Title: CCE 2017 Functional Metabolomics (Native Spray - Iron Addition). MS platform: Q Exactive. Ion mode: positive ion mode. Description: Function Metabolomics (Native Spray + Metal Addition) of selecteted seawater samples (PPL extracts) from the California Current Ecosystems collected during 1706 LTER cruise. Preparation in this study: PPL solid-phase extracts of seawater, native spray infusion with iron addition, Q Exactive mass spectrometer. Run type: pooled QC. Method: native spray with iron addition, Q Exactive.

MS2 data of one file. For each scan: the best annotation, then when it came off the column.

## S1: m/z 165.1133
81.0453 9 C4H5N2+
83.0609 26 C4H7N2+
97.0764 16 C5H9N2+
98.0717 11 C4H8N3+
107.0607 12 C6H7N2+
109.0763 9 C6H9N2+
111.0795 10
122.0714 21 C6H8N3+
123.0917 12 C7H11N2+
124.0870 64 C6H10N3+
125.0948 15
138.1026 15 C7H12N3+
148.0868 29 C8H10N3+
165.1134 100 C8H13N4+ (precursor)
Result: The ion is C8H13N4+. Estimated probability 1.00. RT 11.9 min.

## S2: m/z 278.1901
84.0812 7 C5H10N+
91.0546 30 C7H7+ benzyl/tropylium
105.0701 25 C8H9+
117.0700 23 C9H9+
129.0699 2 C10H9+
155.0853 8 C12H11+
178.0774 3
179.0854 3 C14H11+
191.0853 14 C15H11+
204.0932 2
205.1010 6 C16H13+ (*C=C1c2ccccc2CCc2ccccc21)
218.1088 7 C17H14+•
233.1322 41 C18H17+
278.1899 100 C20H24N+ (precursor)
Result: C20H23N, seen as [M+H]+. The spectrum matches Amitriptyline, c1ccc2c(c1)C(=CCCN(C)C)c1ccccc1CC2 (MSI level 2). Belongs to Benzenoids / Dibenzocycloheptenes. RT 7.3 min.

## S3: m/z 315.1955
131.0853 3 C10H11+
145.0645 3 C10H9O+
147.0805 4 C10H11O+
149.0597 8
171.0808 5 C12H11O+
187.1118 100 C13H15O+
199.1119 8 C14H15O+
212.2012 2
213.1272 5 C15H17O+
227.1428 7 C16H19O+
269.1001 20
269.1903 8 C19H25O+
287.1108 10
315.1960 61 C20H27O3+ (precursor)
Result: [M+H]+ of C20H26O3. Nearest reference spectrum 1,4a-dimethyl-9-oxo-7-propan-2-yl-3,4,10,10a-tetrahydro-2H-phenanthrene-1-carboxylic acid, CC(C)c1ccc2c(c1)C(=O)CC1C(C)(C(=O)O)CCCC21C; the fit is partial, so an isomer is as likely. (Lipids and lipid-like molecules / Prenol lipids). RT 11.0 min.

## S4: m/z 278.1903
84.0814 7 C5H10N+
91.0547 28 C7H7+
105.0703 21 C8H9+
117.0702 22 C9H9+
155.0855 7 C12H11+
179.0855 3 C14H11+
183.9118 3
191.0855 13 C15H11+
205.1010 5 C16H13+
213.9227 14
218.1092 7 C17H14+•
231.9337 3
233.1325 38 C18H17+
278.1902 100 C20H24N+ (precursor)
Result: The ion is C20H24N+. Class: Dibenzocycloheptenes. Estimated probability 1.00. RT 9.4 min.

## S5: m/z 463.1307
91.0579 13 C4H11S+
149.0449 5
167.0555 17
223.0636 50
225.0430 55
227.0225 8
281.0504 7
283.0296 11 C15H9NO3S+•
285.0095 12
297.0825 4 C20H10FN2+
299.0616 100 C16H13NO3S+•
303.0205 2
355.0698 14 C19H10F3N2O2+
359.0272 5
Result: The ion is C23H22F3N2O3S+. Estimated probability 0.92. RT 10.3 min.

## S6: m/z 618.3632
87.0446 40 C4H7O2+
121.0650 32 C8H9O+
161.0962 2
163.0753 26 C10H11O2+
177.1274 95 C12H17O+
191.1066 87 C12H15O2+
207.1016 86 C12H15O3+
219.1379 11 C14H19O2+
221.0811 6 C12H13O4+
263.1642 48 C16H23O3+
277.1433 100 C16H21O4+
365.1952 3
545.2707 3
Result: Ion C34H52NO9+, likely [M+NH4]+ of C34H48O9; structure open. Estimated probability 0.93. RT 11.6 min.

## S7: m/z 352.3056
80.9484 12
83.0860 11 C6H11+
85.1018 26 C6H13+
89.0603 100
103.0394 9 C4H7O3+
107.0707 7 C4H11O3+
123.1170 14 C9H15+
133.0860 44
155.1431 38 C10H19O+
177.1120 11
185.1537 57 C11H21O2+
195.1228 40 C8H19O5+
311.1258 14
335.2791 44 C18H39O5+
Result: Ion C18H42NO5+, likely [M+NH4]+ of C18H38O5; structure open. Class: Organooxygen compounds. Estimated probability 0.93. RT 11.3 min.
Ranked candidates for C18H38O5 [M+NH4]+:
2-[2-[2-(2-decoxyethoxy)ethoxy]ethoxy]ethanol, CCCCCCCCCCOCCOCCOCCOCCO, p=37%
2-[2-[2-[2-(8-methylnonoxy)ethoxy]ethoxy]ethoxy]ethanol, CC(C)CCCCCCCOCCOCCOCCOCCO, p=5%
not listed, p=58%

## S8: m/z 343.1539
80.9484 3
105.0339 78 C7H5O+
163.0754 100 C10H11O2+
240.2322 22
Result: The ion is C20H23O5+. Class: Benzene and substituted derivatives. Estimated probability 1.00. RT 11.3 min.

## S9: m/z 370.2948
85.1018 26 C6H13+
89.0602 31
93.0702 8 C7H9+
111.1172 36 C8H15+
121.0650 73 C8H9O+
133.0860 22
136.0422 6
139.0754 6 C8H11O2+
143.1431 7 C9H19O+
165.0910 55 C10H13O2+
227.1276 100 C12H19O4+
324.3242 5
325.3291 39
370.2964 8 C21H40NO4+ (precursor)
Result: Ion C21H40NO4+, likely [M+NH4]+ of C21H36O4; structure open. Class: Phenol ethers. Estimated probability 0.96. RT 11.5 min.
Ranked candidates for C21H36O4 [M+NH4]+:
CCCCCCC(C)(C)c1ccc(OCCOCCOCCO)cc1, p=29%
not listed, p=71%

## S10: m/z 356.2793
81.0706 9 C6H9+
84.0812 6 C5H10N+
89.0602 11
95.0864 4 C7H11+
121.0651 23 C8H9O+
123.1170 24 C9H15+
133.0861 7
140.1432 11 C9H18N+
165.0912 17 C10H13O2+
217.1439 3 C11H21O4+
227.1276 36 C12H19O4+
288.1553 7
315.1926 4
356.2798 100 C20H38NO4+ (precursor)
Result: Ion formula probably C20H38NO4+. Estimated probability 0.87. RT 11.3 min.

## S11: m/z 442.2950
103.0394 8 C4H7O3+
107.0495 100 C7H7O+
117.0912 7 C6H13O2+
155.1433 9 C10H19O+
163.1118 41 C11H15O+
185.1538 12 C11H21O2+
191.1066 29 C12H15O2+
219.1748 8 C15H23O+
229.0860 24 C14H13O3+
247.1690 13 C16H23O2+
285.1486 38 C18H21O3+
313.1434 7 C19H21O4+
369.2058 11 C23H29O4+
442.2951 6 C27H40NO4+ (precursor)
Result: The ion is C27H40NO4+. Estimated probability 0.99. RT 11.8 min.

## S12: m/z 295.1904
85.0289 82 C4H5O2+
90.9771 58
101.0237 33 C4H5O3+
133.1013 12 C10H13+
139.1117 18 C9H15O+
158.9640 27
161.0958 12 C11H13O+
165.0546 10 C9H9O3+
175.1118 33 C12H15O+
193.1222 30 C12H17O2+
203.1067 16
221.1171 100 C13H17O3+
239.1280 22 C13H19O4+
295.1900 29 C17H27O4+ (precursor)
Result: The ion is C17H27O4+. Estimated probability 1.00. RT 10.6 min.

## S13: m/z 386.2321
87.0445 13 C4H7O2+
107.0495 100 C7H7O+
121.0650 9 C8H9O+
135.0442 7 C8H7O2+
163.1116 22 C11H15O+
177.1273 15 C12H17O+
191.1066 27 C12H15O2+
201.0909 4
207.1016 29 C12H15O3+
229.0858 31 C14H13O3+
263.1643 7 C16H23O3+
285.1483 19 C18H21O3+
313.1430 5 C19H21O4+
386.2331 4 C23H32NO4+ (precursor)
Result: The ion is C23H32NO4+. Estimated probability 0.95. RT 11.5 min.

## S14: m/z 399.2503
83.0861 27 C6H11+
89.0601 4
98.9845 16 H4O4P+
101.0965 39 C6H13O+
111.0443 4
125.0001 7 C2H6O4P+
129.0548 3
133.0859 3
143.0106 16 C2H8O5P+
199.0730 100 C6H16O5P+
213.0548 5
296.2947 33
299.1617 41 C12H28O6P+
399.2502 4 C18H40O7P+ (precursor)
Result: Level 3: C18H39O7P | [M+H]+ | Tri(butoxyethyl)phosphate or isomer | C(CC)COCCOP(=O)(OCCOCCCC)OCCOCCCC. Compound class: Organic acids and derivatives > Organic phosphoric acids and derivatives. RT 11.5 min.

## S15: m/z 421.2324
80.9483 5
89.0603 1
90.9772 5
141.0890 2 C6H14NaO2+
146.9818 34 C2H5NaO4P+
158.9644 3
203.0442 7 C6H13NaO4P+
216.9230 3
221.0550 11 C6H15NaO5P+
226.9522 2
321.1436 32 C12H27NaO6P+
421.2325 100 C18H39NaO7P+ (precursor)
Result: Ion C18H39NaO7P+, likely [M+Na]+ of C18H39O7P; structure open. Class: Organic phosphoric acids and derivatives. Estimated probability 0.98. RT 11.3 min.
Ranked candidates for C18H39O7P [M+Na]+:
Tri(butoxyethyl)phosphate, CCCCOCCOP(=O)(OCCOCCCC)OCCOCCCC, p=17%
not listed, p=83%

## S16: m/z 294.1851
91.0548 55 C7H7+
105.0703 36 C8H9+
117.0702 36 C9H9+
129.0697 2
141.0702 2
155.0856 11 C12H11+
178.0777 3
179.0856 4
191.0855 21 C15H11+
204.0934 3
205.1015 8 C16H13+
218.1089 9
233.1325 100 C18H17+
294.1850 33 C20H24NO+ (precursor)
Result: The ion is C20H24NO+. Class: Dibenzocycloheptenes. Estimated probability 1.00. RT 7.8 min.

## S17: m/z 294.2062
115.0394 4 C5H7O3+
161.0961 36 C11H13O+
165.0547 17 C9H9O3+
175.1118 10 C12H15O+
179.1066 9 C11H15O2+
203.1067 41
221.1172 100 C13H17O3+
276.1739 3
277.1798 3
Result: The ion is C17H28NO3+. Class: Benzene and substituted derivatives. Estimated probability 1.00. RT 11.2 min.

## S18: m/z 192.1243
109.0764 28 C6H9N2+
110.0716 44 C5H8N3+
111.0794 28
112.0873 25 C5H10N3+
124.0872 17 C6H10N3+
128.0194 25
134.0714 18 C7H8N3+
149.0820 18 C7H9N4+
150.1025 25 C8H12N3+
151.0978 69 C7H11N4+
152.1056 14 C7H12N4+•
165.1134 13 C8H13N4+
175.0978 35 C9H11N4+
192.1242 100 C9H14N5+ (precursor)
Result: The ion is C9H14N5+. Estimated probability 1.00. RT 11.7 min.

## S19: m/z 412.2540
80.9483 5
81.0704 7 C6H9+
83.0860 12 C6H11+
99.0809 9 C6H11O+
103.0394 51 C4H7O3+
123.1171 27 C9H15+
153.1272 5 C10H17O+
155.1430 86 C10H19O+
173.1535 17 C10H21O2+
185.1536 100 C11H21O2+
203.1640 12 C11H23O3+
215.1643 17 C12H23O3+
344.2246 5
371.1629 69
Result: Ion C18H38NO9+, likely [M+NH4]+ of C18H34O9; structure open. Estimated probability 0.94. RT 11.3 min.

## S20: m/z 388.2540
87.0450 6 C4H7O2+
89.0603 100 C4H9O2+
105.0339 3
111.0449 3
129.0555 5 C6H9O3+
133.0860 65 C6H13O3+
147.0653 4 C6H11O4+
163.0756 9 C10H11O2+
177.1124 22 C8H17O4+
208.1048 3
310.7808 3
310.8150 3
328.1839 3
371.2279 26 C16H35O9+
Result: Octaethylene glycol, OCCOCCOCCOCCOCCOCCOCCOCCO or a close isomer (C16H34O9, [M+NH4]+). Class: Organooxygen compounds. Estimated probability 0.90. RT 11.3 min.
Ranked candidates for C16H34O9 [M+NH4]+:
Octaethylene glycol, OCCOCCOCCOCCOCCOCCOCCOCCO, p=44%
not listed, p=56%

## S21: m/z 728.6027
81.0705 34 C6H9+
83.0861 50 C6H11+
95.0860 48 C7H11+
97.1016 40 C7H13+
109.1016 30 C8H13+
125.0962 40 C8H13O+
213.1121 70 C11H17O4+
227.1278 100 C12H19O4+
455.3371 89 C26H47O6+
469.3523 30 C27H49O6+
483.3683 48 C28H51O6+
523.4730 39 C33H63O4+
537.4888 34 C34H65O4+
693.5658 58 C42H77O7+
Result: Ion C42H82NO8+, likely [M+NH4]+ of C42H78O8; structure open. Class: Glycerolipids. Estimated probability 0.97. RT 11.7 min.

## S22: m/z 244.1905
81.0705 12 C6H9+
83.0861 10 C6H11+
93.0703 4
95.0860 9 C7H11+
97.1016 7 C7H13+
107.0859 9 C8H11+
121.1013 7 C9H13+
163.1481 19 C12H19+
173.1324 5 C13H17+
180.1747 32 C12H22N+
181.1587 9 C12H21O+
198.1853 5 C12H24NO+
208.1694 7 C13H22NO+
226.1801 100 C13H24NO2+
Result: Ion C13H26NO3+, likely [M+H]+ of C13H25NO3; structure open. Class: Fatty Acyls. Estimated probability 0.98. RT 11.5 min.
Ranked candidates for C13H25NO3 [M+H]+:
13-amino-13-oxotridecanoic acid, NC(=O)CCCCCCCCCCCC(=O)O (in silico), p=21%
not listed, p=79%

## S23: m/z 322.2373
80.9486 7
81.0706 13 C6H9+
82.9456 6
83.0861 25 C6H11+
99.0809 11 C6H11O+
123.1171 26 C9H15+
155.1431 63 C10H19O+
173.1530 8
185.1537 100 C11H21O2+
199.1694 8 C12H23O2+
206.1182 19 C12H16NO2+
261.1805 6
276.2284 7
322.2396 25 C19H32NO3+ (precursor)
Result: Ion formula probably C19H32NO3+. Estimated probability 0.62. RT 11.2 min.

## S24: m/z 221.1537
90.9773 10
119.0858 20 C9H11+
121.1010 4
123.0808 5 C8H11O+
137.0598 34 C8H9O2+
137.0962 28 C9H13O+
138.1022 4
147.0804 17 C10H11O+
151.0754 21 C9H11O2+
161.0956 3
165.0911 100 C10H13O2+
175.1481 7 C13H19+
203.1427 4 C14H19O+
221.1537 31 C14H21O2+ (precursor)
Result: The ion is C14H21O2+. Estimated probability 1.00. RT 11.1 min.
